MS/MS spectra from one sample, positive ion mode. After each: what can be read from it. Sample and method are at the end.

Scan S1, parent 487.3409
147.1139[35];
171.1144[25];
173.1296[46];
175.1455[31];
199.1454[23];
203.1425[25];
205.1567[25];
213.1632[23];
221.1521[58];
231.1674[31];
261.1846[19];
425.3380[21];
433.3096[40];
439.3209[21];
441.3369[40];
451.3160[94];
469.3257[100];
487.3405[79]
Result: The ion is C30H47O5+. It comes off at 297 s.
Peak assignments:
487.3405 C30H47O5+ (precursor)
469.3257 C30H45O4+ (H2O lost)
451.3160 C30H43O3+ (2 H2O lost)
441.3369 C29H45O3+ (CH2O2 lost)
439.3209 C29H43O3+ (CH4O2 lost)
433.3096 C30H41O2+ (3 H2O lost)
425.3380 C29H45O2+ (CH2O3 lost)
261.1846 C17H25O2+
221.1521 C14H21O2+
213.1632 C16H21+
205.1567 C14H21O+
203.1425 C14H19O+

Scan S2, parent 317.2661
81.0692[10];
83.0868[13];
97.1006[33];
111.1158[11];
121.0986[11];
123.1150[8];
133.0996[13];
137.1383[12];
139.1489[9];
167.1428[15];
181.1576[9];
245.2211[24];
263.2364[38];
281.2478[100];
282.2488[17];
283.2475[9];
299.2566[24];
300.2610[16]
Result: Likely formula C18H36O4 ([M+H]+, ion C18H37O4+). It comes off at 355 s.
Peak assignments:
299.2566 C18H35O3+ (H2O lost)
281.2478 C18H33O2+ (2 H2O lost)
263.2364 C18H31O+ (3 H2O lost)
167.1428 C11H19O+
139.1489 C10H19+
133.0996 C10H13+
123.1150 C9H15+
111.1158 C8H15+
97.1006 C7H13+
83.0868 C6H11+
81.0692 C6H9+
Structure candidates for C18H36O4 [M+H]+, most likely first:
0.11 9,10-Dihydroxystearic acid, CCCCCCCCC(O)C(O)CCCCCCCC(=O)O
0.08 10,13-dihydroxyoctadecanoic acid, CCCCCC(O)CCC(O)CCCCCCCCC(=O)O
0.06 8,11-dihydroxyoctadecanoic acid, CCCCCCCC(O)CCC(O)CCCCCCC(=O)O
0.06 10,12-dihydroxyoctadecanoic acid, CCCCCCC(O)CC(O)CCCCCCCCC(=O)O
0.05 9,12-dihydroxy stearic acid, CCCCCCC(O)CCC(O)CCCCCCCC(=O)O
0.64 something else

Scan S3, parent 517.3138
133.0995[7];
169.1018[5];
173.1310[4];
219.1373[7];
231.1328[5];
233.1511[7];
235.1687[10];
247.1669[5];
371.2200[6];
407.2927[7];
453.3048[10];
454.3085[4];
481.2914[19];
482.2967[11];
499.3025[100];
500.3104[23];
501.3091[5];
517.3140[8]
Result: Likely formula C30H44O7 ([M+H]+, ion C30H45O7+). It comes off at 319 s.
Peak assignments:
517.3140 C30H45O7+ (precursor)
499.3025 C30H43O6+ (H2O lost)
481.2914 C30H41O5+ (2 H2O lost)
407.2927 C28H39O2+
371.2200 C23H31O4+
247.1669 C16H23O2+
235.1687 C15H23O2+
233.1511 C15H21O2+
219.1373 C14H19O2+
173.1310 C13H17+
169.1018 C13H13+
133.0995 C10H13+

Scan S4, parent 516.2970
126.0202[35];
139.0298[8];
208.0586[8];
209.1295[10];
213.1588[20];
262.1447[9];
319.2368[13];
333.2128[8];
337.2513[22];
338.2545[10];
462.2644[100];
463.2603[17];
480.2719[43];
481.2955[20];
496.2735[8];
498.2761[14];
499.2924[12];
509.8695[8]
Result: The ion is C26H46NO7S+. Class: Steroids and steroid derivatives. It comes off at 277 s.
Peak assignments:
462.2644 C26H40NO4S+ (3 H2O lost)
337.2513 C24H33O+
208.0586 C10H10NO4+
126.0202 C2H8NO3S+
Structure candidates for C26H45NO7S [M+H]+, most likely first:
0.10 taurohyocholic acid, CC(CCC(=O)NCCS(=O)(=O)O)C1CCC2C3C(O)C(O)C4CC(O)CCC4(C)C3CCC12C
0.03 CC(CCC(=O)NCCS(=O)(=O)O)C1CCC2C3(O)CCC4CC(O)CCC4(C)C3CC(O)C12C
0.87 something else

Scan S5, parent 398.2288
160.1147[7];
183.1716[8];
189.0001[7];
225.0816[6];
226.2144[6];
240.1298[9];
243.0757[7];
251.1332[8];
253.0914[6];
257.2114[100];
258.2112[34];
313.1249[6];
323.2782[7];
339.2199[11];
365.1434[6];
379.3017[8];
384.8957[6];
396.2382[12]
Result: [M+H]+ of LPE 12:0, C17H36NO7P (rule-based lipid annotation). The spectrum gives chain length, not branching or attachment site. It comes off at 336 s.
Peak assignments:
257.2114 C15H29O3+
226.2144 C14H28NO+

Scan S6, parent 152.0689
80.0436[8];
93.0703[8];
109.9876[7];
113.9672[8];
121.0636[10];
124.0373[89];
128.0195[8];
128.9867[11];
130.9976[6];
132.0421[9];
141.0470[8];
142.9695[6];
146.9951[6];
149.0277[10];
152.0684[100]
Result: The ion is C6H11NNaO2+. This ion alone may not settle the call. It comes off at 162 s.
Peak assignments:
152.0684 C6H11NNaO2+ (precursor)
124.0373 C4H7NNaO2+ (C2H4 lost)

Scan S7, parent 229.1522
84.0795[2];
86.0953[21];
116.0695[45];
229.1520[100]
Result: Likely formula C11H20N2O3 ([M+H]+, ion C11H21N2O3+). It comes off at 116 s.
Peak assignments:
229.1520 C11H21N2O3+ (precursor)
116.0695 C5H10NO2+
86.0953 C5H12N+
84.0795 C5H10N+
Structure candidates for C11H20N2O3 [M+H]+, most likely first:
0.18 H-Ile-Pro-OH, CCC(C)C(N)C(=O)N1CCCC1C(=O)O
0.14 Leucylproline, CC(C)CC(N)C(=O)N1CCCC1C(=O)O
0.68 something else

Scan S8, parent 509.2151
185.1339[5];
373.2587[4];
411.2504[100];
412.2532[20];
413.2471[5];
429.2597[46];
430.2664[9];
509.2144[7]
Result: Likely formula C24H38O8S ([M+Na]+, ion C24H38NaO8S+). Class: Steroids and steroid derivatives. It comes off at 281 s.
Peak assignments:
509.2144 C24H38NaO8S+ (precursor)
429.2597 C24H38NaO5+ (SO3 lost)
411.2504 C24H36NaO4+ (H2O4S lost)
Structure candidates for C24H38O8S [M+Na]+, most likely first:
0.13 CC(CCC(=O)O)C1CCC2C3C(O)CC4CC(OS(=O)(=O)O)CCC4(C)C3CC(=O)C12C (in silico)
0.13 CC(CCC(=O)O)C1CCC2C3C(OS(=O)(=O)O)CC4CC(=O)CCC4(C)C3CC(O)C12C
0.03 CC(CCC(=O)O)C1CCC2C3C(=O)CC4CC(O)CCC4(C)C3CC(OS(=O)(=O)O)C12C (in silico)
0.71 something else

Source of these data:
Organism or sample type: Mus musculus
Acquired on: maXis
Preparation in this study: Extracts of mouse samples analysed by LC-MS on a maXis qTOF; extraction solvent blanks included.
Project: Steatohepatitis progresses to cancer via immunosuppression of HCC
Keywords: HCC, NAFLD, NASH
